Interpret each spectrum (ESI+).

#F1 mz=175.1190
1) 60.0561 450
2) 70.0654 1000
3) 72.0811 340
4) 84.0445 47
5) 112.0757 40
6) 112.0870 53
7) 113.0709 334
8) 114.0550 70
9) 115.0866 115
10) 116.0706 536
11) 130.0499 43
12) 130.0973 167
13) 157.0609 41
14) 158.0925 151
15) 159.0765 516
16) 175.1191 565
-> Composition C6H15N4O2+; not identified further. May be an in-source fragment. Elutes at 19 s.

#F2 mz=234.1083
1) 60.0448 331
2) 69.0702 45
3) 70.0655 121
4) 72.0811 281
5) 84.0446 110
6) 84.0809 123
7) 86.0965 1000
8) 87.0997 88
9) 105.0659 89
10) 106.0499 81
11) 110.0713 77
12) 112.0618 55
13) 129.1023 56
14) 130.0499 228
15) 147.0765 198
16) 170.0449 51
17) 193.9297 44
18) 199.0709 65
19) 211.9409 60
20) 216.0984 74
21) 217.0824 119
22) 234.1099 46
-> C8H16N3O5+; most likely C8H15N3O5 as [M+H]+. No structure assigned. Elutes at 20 s.
Ranked candidates for C8H15N3O5 [M+H]+: Ser-Gln, NC(=O)CCC(NC(=O)C(N)CO)C(=O)O: 0.16; not listed: 0.84

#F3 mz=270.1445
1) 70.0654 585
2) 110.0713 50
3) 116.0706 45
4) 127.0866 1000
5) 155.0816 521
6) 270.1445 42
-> Peaks explained: 155.0816 C7H11N2O2+, 127.0866 C6H11N2O+, 116.0706 C5H10NO2+, 110.0713 C5H8N3+, 70.0654 C4H8N+. Composition C12H20N3O4+; not identified further. Elutes at 23 s.

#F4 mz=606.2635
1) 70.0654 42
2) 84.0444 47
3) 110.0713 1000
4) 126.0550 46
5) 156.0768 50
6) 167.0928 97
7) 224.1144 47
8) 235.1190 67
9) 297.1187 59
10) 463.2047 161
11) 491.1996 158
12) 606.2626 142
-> Peaks explained: 463.2047 C19H27N8O6+, 235.1190 C11H15N4O2+, 167.0928 C7H11N4O+, 110.0713 C5H8N3+. C25H36N9O9+; most likely C25H35N9O9 as [M+H]+. No structure assigned. Elutes at 24 s.
Ranked candidates for C25H35N9O9 [M+H]+: NC(=O)CCC(NC(=O)C1CCC(=O)N1)C(=O)NCC(=O)NCC(=O)NC(Cc1cnc[nH]1)C(=O)N1CCCC1C(=O)O (in silico): 0.17; not listed: 0.83

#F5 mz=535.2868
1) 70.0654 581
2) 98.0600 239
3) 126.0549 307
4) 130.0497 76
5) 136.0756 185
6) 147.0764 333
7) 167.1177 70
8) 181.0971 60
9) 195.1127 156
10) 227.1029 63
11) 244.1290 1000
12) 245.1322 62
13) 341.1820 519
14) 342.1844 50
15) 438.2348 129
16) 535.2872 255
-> C25H39N6O7+; most likely C25H38N6O7 as [M+H]+. No structure assigned. Elutes at 27 s.
Ranked candidates for C25H38N6O7 [M+H]+: NC(=O)CCC(NC(=O)C1CCCN1C(=O)C1CCCN1C(=O)C1CCCN1C(=O)C1CCCN1)C(=O)O (in silico): 0.19; not listed: 0.81

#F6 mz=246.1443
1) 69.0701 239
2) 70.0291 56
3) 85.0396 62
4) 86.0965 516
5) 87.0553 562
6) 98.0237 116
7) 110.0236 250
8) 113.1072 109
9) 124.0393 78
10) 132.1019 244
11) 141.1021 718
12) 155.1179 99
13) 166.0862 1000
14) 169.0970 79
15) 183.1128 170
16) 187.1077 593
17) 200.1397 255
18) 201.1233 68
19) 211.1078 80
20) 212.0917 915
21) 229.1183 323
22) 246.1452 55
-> C10H20N3O4+; most likely C10H19N3O4 as [M+H]+. No structure assigned. Elutes at 31 s.
Ranked candidates for C10H19N3O4 [M+H]+: Asparaginyl-Isoleucine, CCC(C)C(NC(=O)C(N)CC(N)=O)C(=O)O: 0.18; Asn-Leu, CC(C)CC(NC(=O)C(N)CC(N)=O)C(=O)O: 0.04; not listed: 0.78

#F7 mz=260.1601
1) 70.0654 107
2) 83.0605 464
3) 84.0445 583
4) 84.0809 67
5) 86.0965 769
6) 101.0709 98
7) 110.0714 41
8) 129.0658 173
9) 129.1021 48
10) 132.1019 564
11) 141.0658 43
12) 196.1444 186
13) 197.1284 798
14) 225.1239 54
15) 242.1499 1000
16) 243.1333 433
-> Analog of gamma-Glutamylleucine (CC(C)CC(NC(=O)CCC(N)C(=O)O)C(=O)O); mass difference -0.9840, +HN -O. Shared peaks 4, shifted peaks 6. Ion C11H22N3O4+, neutral C11H21N3O4. Treat the relationship as a lead only. Elutes at 32 s.

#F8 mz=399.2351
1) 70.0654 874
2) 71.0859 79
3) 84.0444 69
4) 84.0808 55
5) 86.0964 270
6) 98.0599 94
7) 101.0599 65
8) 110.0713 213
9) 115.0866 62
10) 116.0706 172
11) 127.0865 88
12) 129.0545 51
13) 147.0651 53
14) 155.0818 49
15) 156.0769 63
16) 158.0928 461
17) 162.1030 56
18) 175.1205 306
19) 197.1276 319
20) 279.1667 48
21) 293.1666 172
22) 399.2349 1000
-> Fragments: 197.1276 C10H17N2O2+, 158.0928 C6H12N3O2+, 116.0706 C5H10NO2+, 110.0713 C5H8N3+, 86.0964 C5H12N+, 70.0654 C4H8N+. C17H31N6O5+; most likely C17H30N6O5 as [M+H]+. No structure assigned. Elutes at 46 s.
Ranked candidates for C17H30N6O5 [M+H]+: Pyroglutamylisoleucylarginine, CCC(C)C(NC(=O)C1CCC(=O)N1)C(=O)NC(CCCN=C(N)N)C(=O)O: 0.21; CC(C)CC(NC(=O)C1CCC(=O)N1)C(=O)NC(CCCN=C(N)N)C(=O)O: 0.13; not listed: 0.66

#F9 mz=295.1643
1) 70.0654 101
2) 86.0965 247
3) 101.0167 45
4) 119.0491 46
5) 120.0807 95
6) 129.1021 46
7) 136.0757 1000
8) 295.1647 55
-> Marker ions: 136.0757 tyrosine immonium, 86.0965 leucine/isoleucine immonium. [M+H]+ of H-Tyr-Leu-OH (C15H22N2O4); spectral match. CC(C)CC(NC(=O)C(N)Cc1ccc(O)cc1)C(=O)O No standard was run, so an isomer is possible. Elutes at 77 s.

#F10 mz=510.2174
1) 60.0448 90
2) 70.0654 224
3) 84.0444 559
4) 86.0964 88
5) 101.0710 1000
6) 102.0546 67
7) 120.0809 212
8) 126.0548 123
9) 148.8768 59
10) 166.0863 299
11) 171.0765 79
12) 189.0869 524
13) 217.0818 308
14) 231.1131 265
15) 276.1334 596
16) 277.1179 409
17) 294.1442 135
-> Fragments: 276.1334 C14H18N3O3+, 101.0710 C4H9N2O+, 84.0444 C4H6NO+. C22H32N5O9+; most likely C22H31N5O9 as [M+H]+. No structure assigned. Elutes at 86 s.
Ranked candidates for C22H31N5O9 [M+H]+: NC(=O)CCC(NC(=O)C(CCC(=O)O)NC(=O)C(N)CO)C(=O)NC(Cc1ccccc1)C(=O)O (in silico): 0.17; not listed: 0.83

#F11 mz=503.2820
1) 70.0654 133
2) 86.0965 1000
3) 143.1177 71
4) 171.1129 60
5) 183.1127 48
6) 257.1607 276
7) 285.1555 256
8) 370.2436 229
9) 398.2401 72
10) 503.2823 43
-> C21H39N6O8+; most likely C21H38N6O8 as [M+H]+. No structure assigned. Elutes at 94 s.

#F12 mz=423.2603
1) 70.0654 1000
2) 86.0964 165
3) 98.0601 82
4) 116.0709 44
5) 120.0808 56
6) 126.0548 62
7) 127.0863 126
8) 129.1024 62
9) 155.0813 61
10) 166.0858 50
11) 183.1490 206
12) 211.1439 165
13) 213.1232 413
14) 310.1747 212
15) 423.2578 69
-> Peaks explained: 310.1747 C15H24N3O4+, 213.1232 C10H17N2O3+, 183.1490 C10H19N2O+, 70.0654 C4H8N+. C21H35N4O5+; most likely C21H34N4O5 as [M+H]+. No structure assigned. Elutes at 96 s.
Ranked candidates for C21H34N4O5 [M+H]+: CC(C)CC(N)C(=O)N1CCCC1C(=O)N1CCCC1C(=O)N1CCCC1C(=O)O (in silico): 0.12; CCC(C)C(N)C(=O)N1CCCC1C(=O)N1CCCC1C(=O)N1CCCC1C(=O)O (in silico): 0.09; not listed: 0.79

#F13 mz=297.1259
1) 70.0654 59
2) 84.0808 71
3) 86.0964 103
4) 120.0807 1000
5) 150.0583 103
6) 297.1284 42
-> Marker ions: 120.0807 phenylalanine immonium. Level 2: H-Phe-Met-OH | C14H20N2O3S | [M+H]+ | N(C(=O)C(N)Cc1ccccc1)C(CCSC)C(=O)O. Elutes at 124 s.

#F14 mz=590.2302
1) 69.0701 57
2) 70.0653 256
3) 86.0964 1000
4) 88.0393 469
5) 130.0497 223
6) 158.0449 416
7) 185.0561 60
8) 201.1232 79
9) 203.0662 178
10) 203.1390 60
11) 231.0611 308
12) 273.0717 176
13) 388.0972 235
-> C23H36N5O13+; most likely C23H35N5O13 as [M+H]+. No structure assigned. Class: Carboxylic acids and derivatives. Elutes at 128 s.
Ranked candidates for C23H35N5O13 [M+H]+: CCC(C)C(NC(=O)C(CC(=O)O)NC(=O)C(CC(=O)O)NC(=O)C(CC(=O)O)NC(C)=O)C(=O)NC(C)C(=O)O (in silico): 0.19; not listed: 0.81

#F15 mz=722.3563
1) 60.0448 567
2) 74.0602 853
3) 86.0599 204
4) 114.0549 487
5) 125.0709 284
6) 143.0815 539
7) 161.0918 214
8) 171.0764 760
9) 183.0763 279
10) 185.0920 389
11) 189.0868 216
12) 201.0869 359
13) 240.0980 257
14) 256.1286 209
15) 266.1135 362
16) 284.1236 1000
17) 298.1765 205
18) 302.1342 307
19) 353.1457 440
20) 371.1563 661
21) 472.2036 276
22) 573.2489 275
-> C29H52N7O14+; most likely C29H51N7O14 as [M+H]+. No structure assigned. Elutes at 150 s.

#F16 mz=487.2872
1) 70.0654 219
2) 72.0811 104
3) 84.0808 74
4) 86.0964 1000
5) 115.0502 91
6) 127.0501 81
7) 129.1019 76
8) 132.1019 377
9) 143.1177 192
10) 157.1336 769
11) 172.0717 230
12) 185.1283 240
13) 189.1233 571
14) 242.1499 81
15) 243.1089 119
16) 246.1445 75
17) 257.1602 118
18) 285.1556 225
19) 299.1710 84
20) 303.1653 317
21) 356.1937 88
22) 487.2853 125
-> C21H39N6O7+; most likely C21H38N6O7 as [M+H]+. No structure assigned. Elutes at 154 s.

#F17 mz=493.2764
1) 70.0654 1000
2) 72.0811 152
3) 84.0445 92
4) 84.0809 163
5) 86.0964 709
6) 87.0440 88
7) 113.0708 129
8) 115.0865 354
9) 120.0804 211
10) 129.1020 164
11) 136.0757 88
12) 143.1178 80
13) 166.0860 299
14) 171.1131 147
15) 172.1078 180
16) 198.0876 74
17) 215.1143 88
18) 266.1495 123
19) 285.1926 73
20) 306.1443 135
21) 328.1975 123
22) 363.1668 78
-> C23H37N6O6+; most likely C23H36N6O6 as [M+H]+. No structure assigned. Elutes at 155 s.
Ranked candidates for C23H36N6O6 [M+H]+: CCC(C)C(N)C(=O)NCC(=O)NC(CCCNC(N)=O)C(=O)NC(Cc1ccccc1)C(=O)O (in silico): 0.21; not listed: 0.79

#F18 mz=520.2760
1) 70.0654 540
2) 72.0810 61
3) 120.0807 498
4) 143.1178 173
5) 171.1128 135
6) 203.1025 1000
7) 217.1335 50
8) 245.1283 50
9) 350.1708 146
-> C25H38N5O7+; most likely C25H37N5O7 as [M+H]+. No structure assigned. Class: Polypeptides. Elutes at 157 s.
Ranked candidates for C25H37N5O7 [M+H]+: CC(N)C(=O)NC(C(=O)NC(Cc1ccccc1)C(=O)N1CCCC1C(=O)NC(CO)C(=O)O)C(C)C (in silico): 0.14; not listed: 0.86

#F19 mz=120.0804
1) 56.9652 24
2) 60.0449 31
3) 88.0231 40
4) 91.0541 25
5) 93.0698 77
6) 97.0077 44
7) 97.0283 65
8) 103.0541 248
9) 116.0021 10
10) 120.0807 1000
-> Composition C8H10N+; not identified further. May be an in-source fragment. Elutes at 158 s.

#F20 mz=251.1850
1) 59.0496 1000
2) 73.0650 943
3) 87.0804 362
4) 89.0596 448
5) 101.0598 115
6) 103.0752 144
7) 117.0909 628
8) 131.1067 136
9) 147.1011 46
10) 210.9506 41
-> Fragment formulas: 73.0650 C4H9O+, 59.0496 C3H7O+. Composition C12H27O5+; not identified further. Elutes at 182 s.

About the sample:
Organism: Homo sapiens
Instrument: Q Exactive
Sample metadata: time: 10:00 h; material: saliva; extract: 80% methanol
Dataset: SEED - Saliva Dataset
